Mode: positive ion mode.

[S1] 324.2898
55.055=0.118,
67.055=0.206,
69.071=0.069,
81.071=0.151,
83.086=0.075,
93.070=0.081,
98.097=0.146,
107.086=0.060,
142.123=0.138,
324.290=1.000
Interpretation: Composition C20H38NO2+; not identified further. Collision energy 27.5.
Annotated peaks: 324.290 precursor | 142.123 C8H16NO+ | 107.086 C8H11+ | 98.097 C6H12N+ | 93.070 C7H9+ | 83.086 C6H11+ | 81.071 C6H9+ | 69.071 C5H9+ | 67.055 C5H7+ | 55.055 C4H7+

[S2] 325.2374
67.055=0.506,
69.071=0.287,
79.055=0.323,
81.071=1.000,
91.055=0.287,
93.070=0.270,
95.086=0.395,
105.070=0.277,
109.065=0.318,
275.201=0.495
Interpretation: Composition C19H33O4+; not identified further. Collision energy 27.5.
Annotated peaks: 275.201 C18H27O2+ (CH6O2 lost) | 109.065 C7H9O+ | 105.070 C8H9+ | 95.086 C7H11+ | 93.070 C7H9+ | 91.055 C7H7+ | 81.071 C6H9+ | 79.055 C6H7+ | 69.071 C5H9+ | 67.055 C5H7+

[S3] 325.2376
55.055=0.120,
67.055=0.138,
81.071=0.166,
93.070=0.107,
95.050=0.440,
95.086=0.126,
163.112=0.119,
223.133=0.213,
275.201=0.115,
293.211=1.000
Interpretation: C19H33O4+; most likely C19H32O4 as [M+H]+. No structure assigned. Collision energy 27.5.
Annotated peaks: 293.211 C18H29O3+ (CH4O lost) | 275.201 C18H27O2+ (CH6O2 lost) | 223.133 C13H19O3+ | 163.112 C11H15O+ | 95.086 C7H11+ | 95.050 C6H7O+ | 93.070 C7H9+ | 81.071 C6H9+ | 67.055 C5H7+ | 55.055 C4H7+

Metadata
Study organism: Pinellia ternata
Mass spectrometer: Q Exactive
Dataset: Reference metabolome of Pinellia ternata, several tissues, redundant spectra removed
